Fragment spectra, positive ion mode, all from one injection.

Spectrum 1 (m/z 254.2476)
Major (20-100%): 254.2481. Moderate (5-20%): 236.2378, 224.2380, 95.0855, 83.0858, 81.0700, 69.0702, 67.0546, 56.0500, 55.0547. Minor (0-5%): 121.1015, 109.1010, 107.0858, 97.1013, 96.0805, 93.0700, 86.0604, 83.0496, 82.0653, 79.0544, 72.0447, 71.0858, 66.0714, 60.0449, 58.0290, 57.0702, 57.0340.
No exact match. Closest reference: SPB 18:1;O2 ([M+H-H2O]+ 282.2791), shifted by -28.0313 (-C2H4). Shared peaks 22, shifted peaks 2. That gives C16H32NO+. Treat the relationship as a lead only. Retention time: 5.2 min.
Peak formulas, by exact mass: m/z 55.0547 C4H7+; m/z 56.0500 C3H6N+; m/z 57.0702 C4H9+; m/z 58.0290 C2H4NO+; m/z 60.0449 C2H6NO+; m/z 67.0546 C5H7+; m/z 69.0702 C5H9+; m/z 71.0858 C5H11+; m/z 72.0447 C3H6NO+; m/z 79.0544 C6H7+; m/z 81.0700 C6H9+; m/z 82.0653 C5H8N+; m/z 83.0496 C5H7O+; m/z 83.0858 C6H11+; m/z 86.0604 C4H8NO+; m/z 93.0700 C7H9+; m/z 95.0855 C7H11+; m/z 96.0805 C6H10N+; m/z 97.1013 C7H13+; m/z 107.0858 C8H11+; m/z 109.1010 C8H13+; m/z 121.1015 C9H13+; m/z 224.2380 C15H30N+ loss of CH2O; m/z 236.2378 C16H30N+ loss of H2O; m/z 254.2481 C16H32NO+ precursor

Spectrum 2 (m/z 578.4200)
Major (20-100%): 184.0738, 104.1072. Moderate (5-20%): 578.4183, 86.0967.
[M+H]+ of LPC 22:1, C30H60NO7P. Retention time: 7.5 min.
Peak formulas, by exact mass: m/z 86.0967 C5H12N+; m/z 104.1072 C5H14NO+; m/z 184.0738 C5H15NO4P+; m/z 578.4183 C30H61NO7P+ precursor

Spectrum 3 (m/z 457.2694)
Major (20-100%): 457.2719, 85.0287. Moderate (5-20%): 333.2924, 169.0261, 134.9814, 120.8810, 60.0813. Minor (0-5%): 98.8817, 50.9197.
Ion formula C29H38NaO3+; adduct and structure open. This ion alone may not settle the call. Retention time: 7.8 min.
Peak formulas, by exact mass: m/z 85.0287 C4H5O2+; m/z 169.0261 C9H6NaO2+; m/z 457.2719 C29H38NaO3+ precursor

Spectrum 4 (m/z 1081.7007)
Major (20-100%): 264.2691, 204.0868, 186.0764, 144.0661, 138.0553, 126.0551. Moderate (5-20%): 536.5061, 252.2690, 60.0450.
Ion formula C54H101N2O19+; adduct and structure open. Retention time: 8.8 min.
Peak formulas, by exact mass: m/z 60.0450 C2H6NO+; m/z 126.0551 C6H8NO2+; m/z 138.0553 C7H8NO2+; m/z 144.0661 C6H10NO3+; m/z 186.0764 C8H12NO4+; m/z 204.0868 C8H14NO5+; m/z 252.2690 C17H34N+; m/z 264.2691 C18H34N+

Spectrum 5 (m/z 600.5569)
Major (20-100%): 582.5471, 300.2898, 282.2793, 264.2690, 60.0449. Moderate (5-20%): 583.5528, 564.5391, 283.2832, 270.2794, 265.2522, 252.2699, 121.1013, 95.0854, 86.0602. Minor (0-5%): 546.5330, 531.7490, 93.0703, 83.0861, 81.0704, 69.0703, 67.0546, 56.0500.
C36H74NO5+; most likely C36H73NO5 as [M+H]+. No structure assigned. Retention time: 9.6 min.
Peak formulas, by exact mass: m/z 60.0449 C2H6NO+; m/z 69.0703 C5H9+; m/z 81.0704 C6H9+; m/z 83.0861 C6H11+; m/z 86.0602 C4H8NO+; m/z 93.0703 C7H9+; m/z 95.0854 C7H11+; m/z 121.1013 C9H13+; m/z 252.2699 C17H34N+; m/z 264.2690 C18H34N+; m/z 265.2522 C18H33O+; m/z 270.2794 C17H36NO+; m/z 282.2793 C18H36NO+; m/z 300.2898 C18H38NO2+; m/z 582.5471 C36H72NO4+ loss of H2O

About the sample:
Sample origin: Mus musculus
MS platform: Q Exactive
Study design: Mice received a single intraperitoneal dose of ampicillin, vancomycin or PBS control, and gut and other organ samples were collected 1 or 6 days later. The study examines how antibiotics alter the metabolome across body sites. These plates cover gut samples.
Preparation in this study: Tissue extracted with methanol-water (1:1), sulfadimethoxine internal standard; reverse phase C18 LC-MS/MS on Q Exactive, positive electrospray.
Extract: methanol-water (1:1)
Method: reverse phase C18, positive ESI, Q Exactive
Title: ABX 3D Mouse Plates 1-16
MassIVE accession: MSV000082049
